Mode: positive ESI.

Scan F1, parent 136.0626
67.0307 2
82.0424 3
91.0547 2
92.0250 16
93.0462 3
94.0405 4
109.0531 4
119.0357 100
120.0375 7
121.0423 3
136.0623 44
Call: [M+H]+, C5H5N5, n1cnc2[nH]cnc(N)c1-2, Adenine [level 2]. Observed at 0.3 min.
Fragment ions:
- 136.0623 = precursor
- 119.0357 = C5H3N4+ (NH3 lost)
- 94.0405 = C4H4N3+ (CH2N2 lost)
- 92.0250 = C4H2N3+ (CH4N2 lost)
- 67.0307 = C3H3N2+ (C2H3N3 lost)

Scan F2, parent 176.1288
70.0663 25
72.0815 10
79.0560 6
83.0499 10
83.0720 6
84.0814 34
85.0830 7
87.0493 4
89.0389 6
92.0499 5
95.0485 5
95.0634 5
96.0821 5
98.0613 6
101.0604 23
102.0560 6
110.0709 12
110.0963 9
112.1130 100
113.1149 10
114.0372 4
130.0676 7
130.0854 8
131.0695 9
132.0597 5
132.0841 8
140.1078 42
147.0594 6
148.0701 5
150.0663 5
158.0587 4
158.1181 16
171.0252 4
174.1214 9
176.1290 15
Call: Likely formula C8H17NO3 ([M+H]+, ion C8H18NO3+). Estimated probability 0.94. Observed at 0.3 min.
Fragment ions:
- 176.1290 = precursor
- 158.1181 = C8H16NO2+ (H2O lost)
- 140.1078 = C8H14NO+ (2 H2O lost)
- 112.1130 = C7H14N+ (CH2O2 + H2O lost)
- 110.0963 = C7H12N+ (CH6O3 lost)
- 102.0560 = C4H8NO2+ (C4H10O lost)
- 101.0604 = C5H9O2+ (C3H9NO lost)
- 98.0613 = C5H8NO+ (C3H10O2 lost)
- 96.0821 = C6H10N+ (C2H8O3 lost)
- 92.0499 = C6H6N+ (C2H12O3 lost)
- 89.0389 = C7H5+ (CH13NO3 lost)
- 84.0814 = C5H10N+ (C3H8O3 lost)
- 83.0499 = C5H7O+ (C3H11NO2 lost)
- 72.0815 = C4H10N+
- 70.0663 = C4H8N+

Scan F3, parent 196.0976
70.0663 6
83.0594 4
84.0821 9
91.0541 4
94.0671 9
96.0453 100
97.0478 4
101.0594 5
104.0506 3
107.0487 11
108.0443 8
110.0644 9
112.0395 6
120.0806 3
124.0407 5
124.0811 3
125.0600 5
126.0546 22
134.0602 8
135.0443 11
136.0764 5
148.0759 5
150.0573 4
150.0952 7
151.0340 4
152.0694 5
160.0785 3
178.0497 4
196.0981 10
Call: The ion is C10H14NO3+. Estimated probability 0.99. Observed at 0.4 min.
Fragment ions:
- 196.0981 = precursor
- 148.0759 = C9H10NO+ (CH4O2 lost)
- 136.0764 = C8H10NO+ (C2H4O2 lost)
- 135.0443 = C8H7O2+ (C2H7NO lost)
- 134.0602 = C8H8NO+ (C2H6O2 lost)
- 125.0600 = C7H9O2+ (C3H5NO lost)
- 124.0407 = C6H6NO2+ (C4H8O lost)
- 112.0395 = C5H6NO2+ (C5H8O lost)
- 108.0443 = C6H6NO+ (C4H8O2 lost)
- 101.0594 = C5H9O2+ (C5H5NO lost)
- 96.0453 = C5H6NO+
- 84.0821 = C5H10N+
- 70.0663 = C4H8N+

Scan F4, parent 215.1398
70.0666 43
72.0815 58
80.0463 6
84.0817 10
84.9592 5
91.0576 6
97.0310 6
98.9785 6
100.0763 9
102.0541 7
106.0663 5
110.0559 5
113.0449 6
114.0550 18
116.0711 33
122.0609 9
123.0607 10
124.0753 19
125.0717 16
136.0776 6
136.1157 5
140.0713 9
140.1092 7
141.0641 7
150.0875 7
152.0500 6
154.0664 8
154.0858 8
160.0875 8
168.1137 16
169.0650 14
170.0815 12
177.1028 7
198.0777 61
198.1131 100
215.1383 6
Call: Likely formula C10H18N2O3 ([M+H]+, ion C10H19N2O3+). Estimated probability 0.97. Observed at 0.4 min.
Fragment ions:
- 215.1383 = precursor
- 198.1131 = C10H16NO3+ (NH3 lost)
- 170.0815 = C8H12NO3+ (C2H7N lost)
- 140.0713 = C7H10NO2+ (C3H9NO lost)
- 136.0776 = C8H10NO+ (C2H9NO2 lost)
- 125.0717 = C6H9N2O+ (C4H10O2 lost)
- 122.0609 = C7H8NO+ (C3H11NO2 lost)
- 116.0711 = C5H10NO2+ (C5H9NO lost)
- 114.0550 = C5H8NO2+
- 106.0663 = C7H8N+
- 100.0763 = C5H10NO+
- 84.0817 = C5H10N+
- 72.0815 = C4H10N+
- 70.0666 = C4H8N+

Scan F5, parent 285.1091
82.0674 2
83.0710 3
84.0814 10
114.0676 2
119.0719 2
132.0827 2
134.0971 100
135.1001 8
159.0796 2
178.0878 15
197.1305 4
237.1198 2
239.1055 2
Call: C12H17N2O6+ fits the precursor and fragments; [M+H]+ of C12H16N2O6. Structure not assigned. Observed at 2.0 min.
Fragment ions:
- 197.1305 = C10H17N2O2+ (C2O4 lost)
- 178.0878 = C10H12NO2+
- 134.0971 = C9H12N+
- 84.0814 = C5H10N+

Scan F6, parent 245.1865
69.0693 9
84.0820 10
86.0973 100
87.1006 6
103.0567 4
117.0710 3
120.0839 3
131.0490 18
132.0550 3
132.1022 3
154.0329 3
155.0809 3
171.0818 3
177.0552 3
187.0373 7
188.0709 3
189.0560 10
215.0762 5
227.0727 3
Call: Likely formula C12H24N2O3 ([M+H]+, ion C12H25N2O3+). Estimated probability 0.97. Observed at 2.3 min.
Fragment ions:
- 131.0490 = C9H7O+
- 86.0973 = C5H12N+
- 84.0820 = C5H10N+
- 69.0693 = C5H9+

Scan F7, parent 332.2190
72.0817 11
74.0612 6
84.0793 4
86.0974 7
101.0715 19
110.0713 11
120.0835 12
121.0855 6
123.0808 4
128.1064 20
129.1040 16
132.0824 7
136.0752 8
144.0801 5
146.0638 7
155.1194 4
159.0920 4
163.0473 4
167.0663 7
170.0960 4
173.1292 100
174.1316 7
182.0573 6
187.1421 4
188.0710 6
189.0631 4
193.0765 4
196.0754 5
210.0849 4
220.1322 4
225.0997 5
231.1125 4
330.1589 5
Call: Likely formula C15H29N3O5 ([M+H]+, ion C15H30N3O5+). Estimated probability 0.94. Observed at 2.4 min.
Fragment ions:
- 182.0573 = C7H8N3O3+
- 173.1292 = C8H17N2O2+
- 167.0663 = C4H11N2O5+
- 159.0920 = C10H11N2+
- 132.0824 = C9H10N+
- 129.1040 = C6H13N2O+
- 110.0713 = C5H8N3+
- 101.0715 = C4H9N2O+
- 86.0974 = C5H12N+
- 74.0612 = C3H8NO+
- 72.0817 = C4H10N+
Possible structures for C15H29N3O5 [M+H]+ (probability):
- Thr-Val-Leu, CC(C)CC(NC(=O)C(NC(=O)C(N)C(C)O)C(C)C)C(=O)O: 0.12
- Thr-Val-Ile, CCC(C)C(NC(=O)C(NC(=O)C(N)C(C)O)C(C)C)C(=O)O: 0.07
- not listed: 0.81

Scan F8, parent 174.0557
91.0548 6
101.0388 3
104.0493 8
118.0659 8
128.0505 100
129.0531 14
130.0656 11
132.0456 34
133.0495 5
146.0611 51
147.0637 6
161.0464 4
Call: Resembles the [M+H]+ spectrum of (2-oxo-2,3-dihydro-1H-indol-3-yl)acetic acid (O=C(O)CC1C(=O)Nc2ccccc21, m/z 192.0655); the precursor differs by -H2O. Ion formula C10H8NO2+. Reads as water lost: an anhydro form, or an in-source dehydration ion of the same compound. The link is tentative. Observed at 2.5 min.
Fragment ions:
- 146.0611 = C9H8NO+ (CO lost)
- 132.0456 = C8H6NO+ (C2H2O lost)
- 128.0505 = C9H6N+ (CH2O2 lost)
- 118.0659 = C8H8N+ (C2O2 lost)
- 104.0493 = C7H6N+ (C3H2O2 lost)
- 101.0388 = C8H5+ (C2H3NO2 lost)
- 91.0548 = C7H7+ (C3HNO2 lost)

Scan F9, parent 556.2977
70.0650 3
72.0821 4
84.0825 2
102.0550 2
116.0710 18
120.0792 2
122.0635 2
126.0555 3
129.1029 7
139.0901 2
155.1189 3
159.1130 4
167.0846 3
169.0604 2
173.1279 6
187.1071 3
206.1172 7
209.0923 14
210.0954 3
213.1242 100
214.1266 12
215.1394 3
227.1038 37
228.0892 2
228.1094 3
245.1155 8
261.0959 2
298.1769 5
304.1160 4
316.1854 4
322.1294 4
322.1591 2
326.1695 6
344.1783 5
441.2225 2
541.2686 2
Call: Likely formula C25H41N5O9 ([M+H]+, ion C25H42N5O9+). Estimated probability 0.96. Observed at 2.7 min.
Fragment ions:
- 344.1783 = C10H26N5O8+
- 326.1695 = C10H24N5O7+
- 298.1769 = C14H24N3O4+
- 245.1155 = C10H17N2O5+
- 227.1038 = C10H15N2O4+
- 213.1242 = C10H17N2O3+
- 129.1029 = C6H13N2O+
- 116.0710 = C5H10NO2+
Possible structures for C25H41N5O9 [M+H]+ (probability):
- CC(=O)NC(C(=O)NC(C(=O)NC(C(=O)N1CCCC1C(=O)N1CCCC1C(=O)O)C(C)C)C(C)O)C(C)O (in silico): 0.21
- not listed: 0.79

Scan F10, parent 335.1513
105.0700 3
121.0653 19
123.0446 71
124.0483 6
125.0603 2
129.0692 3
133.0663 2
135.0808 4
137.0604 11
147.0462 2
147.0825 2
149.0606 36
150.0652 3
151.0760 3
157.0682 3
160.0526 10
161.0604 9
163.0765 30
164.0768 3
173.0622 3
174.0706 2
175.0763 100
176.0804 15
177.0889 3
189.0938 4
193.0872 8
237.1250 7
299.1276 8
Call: Likely formula C18H22O6 ([M+H]+, ion C18H23O6+). Estimated probability 0.91. Observed at 2.8 min.
Fragment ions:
- 193.0872 = C11H13O3+
- 175.0763 = C11H11O2+
- 163.0765 = C10H11O2+
- 161.0604 = C10H9O2+
- 149.0606 = C9H9O2+
- 137.0604 = C8H9O2+
- 123.0446 = C7H7O2+
- 121.0653 = C8H9O+

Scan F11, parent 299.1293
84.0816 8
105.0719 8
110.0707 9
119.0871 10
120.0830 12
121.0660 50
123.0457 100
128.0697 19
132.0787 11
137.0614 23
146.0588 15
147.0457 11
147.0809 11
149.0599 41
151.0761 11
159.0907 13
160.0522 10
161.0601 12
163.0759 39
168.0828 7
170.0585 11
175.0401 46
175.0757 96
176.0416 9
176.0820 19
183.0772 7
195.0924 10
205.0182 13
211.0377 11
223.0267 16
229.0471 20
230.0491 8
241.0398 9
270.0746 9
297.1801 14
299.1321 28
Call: The ion is C18H19O4+. Estimated probability 0.99. Observed at 2.8 min.
Fragment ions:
- 299.1321 = precursor
- 175.0757 = C11H11O2+
- 175.0401 = C10H7O3+
- 170.0585 = C8H10O4+•
- 163.0759 = C10H11O2+
- 161.0601 = C10H9O2+
- 151.0761 = C9H11O2+
- 149.0599 = C9H9O2+
- 147.0809 = C10H11O+
- 147.0457 = C9H7O2+
- 137.0614 = C8H9O2+
- 123.0457 = C7H7O2+
- 121.0660 = C8H9O+
- 119.0871 = C9H11+

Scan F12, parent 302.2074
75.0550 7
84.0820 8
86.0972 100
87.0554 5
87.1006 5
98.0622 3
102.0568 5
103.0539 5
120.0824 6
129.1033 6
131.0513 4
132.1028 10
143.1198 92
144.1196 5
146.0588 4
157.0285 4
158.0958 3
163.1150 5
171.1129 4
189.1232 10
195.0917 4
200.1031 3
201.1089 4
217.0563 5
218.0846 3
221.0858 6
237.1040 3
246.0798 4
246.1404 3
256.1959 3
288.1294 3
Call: Likely formula C14H27N3O4 ([M+H]+, ion C14H28N3O4+). Estimated probability 0.95. Observed at 3.0 min.
Fragment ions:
- 171.1129 = C8H15N2O2+
- 143.1198 = C7H15N2O+
- 132.1028 = C6H14NO2+
- 129.1033 = C6H13N2O+
- 120.0824 = C8H10N+
- 103.0539 = C8H7+
- 102.0568 = C4H8NO2+
- 87.0554 = C3H7N2O+
- 86.0972 = C5H12N+
- 84.0820 = C5H10N+
- 75.0550 = C2H7N2O+
Possible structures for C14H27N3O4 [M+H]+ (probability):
- Gly-Ile-Ile, CCC(C)C(NC(=O)C(NC(=O)CN)C(C)CC)C(=O)O: 0.17
- Gly-Leu-Ile, CCC(C)C(NC(=O)C(CC(C)C)NC(=O)CN)C(=O)O: 0.05
- Gly-Ile-Leu, CCC(C)C(NC(=O)CN)C(=O)NC(CC(C)C)C(=O)O: 0.04
- not listed: 0.74

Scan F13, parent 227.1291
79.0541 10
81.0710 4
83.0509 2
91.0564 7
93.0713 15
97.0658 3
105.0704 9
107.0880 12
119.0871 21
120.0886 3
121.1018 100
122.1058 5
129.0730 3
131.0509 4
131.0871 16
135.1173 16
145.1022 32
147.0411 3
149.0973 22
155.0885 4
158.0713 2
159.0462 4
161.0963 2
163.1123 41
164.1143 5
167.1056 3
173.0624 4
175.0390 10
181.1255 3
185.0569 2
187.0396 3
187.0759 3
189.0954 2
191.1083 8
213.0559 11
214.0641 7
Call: Likely formula C12H18O4 ([M+H]+, ion C12H19O4+). Estimated probability 0.92. Observed at 3.0 min.
Fragment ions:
- 191.1083 = C12H15O2+ (2 H2O lost)
- 163.1123 = C11H15O+ (CH2O2 + H2O lost)
- 149.0973 = C10H13O+ (C2H6O3 lost)
- 145.1022 = C11H13+ (CH6O4 lost)
- 135.1173 = C10H15+ (C2H4O4 lost)
- 131.0871 = C10H11+ (C2H8O4 lost)
- 121.1018 = C9H13+
- 119.0871 = C9H11+
- 105.0704 = C8H9+
- 93.0713 = C7H9+
- 81.0710 = C6H9+
- 79.0541 = C6H7+
Possible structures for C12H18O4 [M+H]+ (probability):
- 12-hydroxyjasmonic acid, O=C(O)CC1CCC(=O)C1CC=CCCO: 0.16
- 5-[4-(5-oxooxolan-2-yl)butyl]oxolan-2-one, O=C1CCC(CCCCC2CCC(=O)O2)O1: 0.10
- 3-(2-oxo-1-oxaspiro[4.5]decan-4-yl)propanoic acid, O=C(O)CCC1CC(=O)OC12CCCCC2: 0.03
- not listed: 0.71

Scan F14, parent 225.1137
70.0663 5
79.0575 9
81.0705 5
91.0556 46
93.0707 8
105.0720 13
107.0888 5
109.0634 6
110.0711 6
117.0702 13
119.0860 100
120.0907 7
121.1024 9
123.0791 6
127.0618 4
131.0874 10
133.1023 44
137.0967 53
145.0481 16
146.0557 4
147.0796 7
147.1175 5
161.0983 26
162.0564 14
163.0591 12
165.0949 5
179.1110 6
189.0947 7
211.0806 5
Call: The ion is C12H17O4+. Estimated probability 1.00. Observed at 3.0 min.
Fragment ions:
- 161.0983 = C11H13O+ (CH2O2 + H2O lost)
- 147.1175 = C11H15+ (CH2O4 lost)
- 137.0967 = C9H13O+ (C3H4O3 lost)
- 133.1023 = C10H13+ (C2H4O4 lost)
- 131.0874 = C10H11+ (C2H6O4 lost)
- 121.1024 = C9H13+
- 119.0860 = C9H11+
- 117.0702 = C9H9+
- 93.0707 = C7H9+
- 91.0556 = C7H7+
- 81.0705 = C6H9+

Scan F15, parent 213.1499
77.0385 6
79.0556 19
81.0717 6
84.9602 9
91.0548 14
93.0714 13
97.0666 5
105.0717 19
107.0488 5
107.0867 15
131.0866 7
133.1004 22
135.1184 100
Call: The ion is C12H21O3+. Estimated probability 1.00. Observed at 3.0 min.
Fragment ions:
- 135.1184 = C10H15+ (C2H6O3 lost)
- 131.0866 = C10H11+ (C2H10O3 lost)
- 107.0867 = C8H11+
- 107.0488 = C7H7O+
- 105.0717 = C8H9+
- 97.0666 = C6H9O+
- 93.0714 = C7H9+
- 91.0548 = C7H7+
- 79.0556 = C6H7+
- 77.0385 = C6H5+
Possible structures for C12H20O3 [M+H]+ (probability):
- Dihydrojasmonic Acid, CCCCCC1C(=O)CCC1CC(=O)O: 0.19
- not listed: 0.81

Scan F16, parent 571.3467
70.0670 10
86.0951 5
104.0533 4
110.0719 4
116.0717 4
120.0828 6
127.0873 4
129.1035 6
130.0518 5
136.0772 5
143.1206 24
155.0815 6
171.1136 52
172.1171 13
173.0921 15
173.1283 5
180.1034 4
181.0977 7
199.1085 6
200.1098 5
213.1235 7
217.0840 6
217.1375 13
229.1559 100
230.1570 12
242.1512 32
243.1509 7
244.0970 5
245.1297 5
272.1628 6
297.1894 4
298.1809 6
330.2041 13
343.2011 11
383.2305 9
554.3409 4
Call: Likely formula C26H46N6O8 ([M+H]+, ion C26H47N6O8+). Estimated probability 0.92. Observed at 3.0 min.
Fragment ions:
- 343.2011 = C15H27N4O5+
- 330.2041 = C15H28N3O5+
- 297.1894 = C9H25N6O5+
- 272.1628 = C12H22N3O4+
- 245.1297 = C14H17N2O2+
- 243.1509 = C15H19N2O+
- 242.1512 = C11H20N3O3+
- 229.1559 = C11H21N2O3+
- 200.1098 = C13H14NO+
- 199.1085 = C9H15N2O3+
- 181.0977 = C9H13N2O2+
- 180.1034 = C10H14NO2+
- 171.1136 = C8H15N2O2+
- 136.0772 = C8H10NO+
- 130.0518 = C5H8NO3+
- 129.1035 = C6H13N2O+
- 127.0873 = C6H11N2O+
- 116.0717 = C5H10NO2+
- 110.0719 = C5H8N3+
Possible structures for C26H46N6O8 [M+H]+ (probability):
- CCC(C)C(NC(=O)C1CCCN1C(=O)C(NC(=O)C(C)NC(=O)C(NC(=O)C(C)N)C(C)C)C(C)O)C(=O)O (in silico): 0.14
- not listed: 0.86

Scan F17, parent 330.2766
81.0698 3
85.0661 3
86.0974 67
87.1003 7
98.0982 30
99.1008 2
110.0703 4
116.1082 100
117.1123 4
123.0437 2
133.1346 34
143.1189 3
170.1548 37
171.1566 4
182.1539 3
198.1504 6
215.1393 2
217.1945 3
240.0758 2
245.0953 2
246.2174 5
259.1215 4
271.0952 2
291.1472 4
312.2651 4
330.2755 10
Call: Likely formula C17H35N3O3 ([M+H]+, ion C17H36N3O3+). Estimated probability 0.95. Observed at 3.1 min.
Fragment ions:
- 330.2755 = precursor
- 312.2651 = C17H34N3O2+ (H2O lost)
- 198.1504 = C11H20NO2+
- 170.1548 = C10H20NO+
- 133.1346 = C6H17N2O+
- 116.1082 = C6H14NO+
- 98.0982 = C6H12N+
- 86.0974 = C5H12N+

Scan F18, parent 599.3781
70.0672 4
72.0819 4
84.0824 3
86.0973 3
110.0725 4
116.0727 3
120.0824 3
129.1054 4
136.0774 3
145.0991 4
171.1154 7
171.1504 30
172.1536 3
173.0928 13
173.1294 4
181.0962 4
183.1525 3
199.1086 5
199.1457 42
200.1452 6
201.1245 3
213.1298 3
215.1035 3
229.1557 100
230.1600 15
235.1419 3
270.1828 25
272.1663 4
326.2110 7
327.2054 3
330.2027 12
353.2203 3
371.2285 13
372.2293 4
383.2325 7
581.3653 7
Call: Likely formula C28H50N6O8 ([M+H]+, ion C28H51N6O8+). Estimated probability 0.90. Observed at 3.1 min.
Fragment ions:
- 383.2325 = C18H31N4O5+
- 371.2285 = C12H31N6O7+
- 326.2110 = C16H28N3O4+
- 272.1663 = C17H22NO2+
- 270.1828 = C13H24N3O3+
- 229.1557 = C11H21N2O3+
- 200.1452 = C14H18N+
- 199.1457 = C10H19N2O2+
- 199.1086 = C9H15N2O3+
- 173.1294 = C8H17N2O2+
- 173.0928 = C7H13N2O3+
- 171.1504 = C9H19N2O+
- 110.0725 = C5H8N3+

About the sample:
Species: Mus musculus
Mass spectrometer: maXis
Treatment: Salmonella infection
Time: day 10
Sex: female
Method: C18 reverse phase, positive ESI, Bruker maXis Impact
Material: feces
Extract: 50% methanol
Health: healthy
Title: SEED - Mouse Fecal Samples
MassIVE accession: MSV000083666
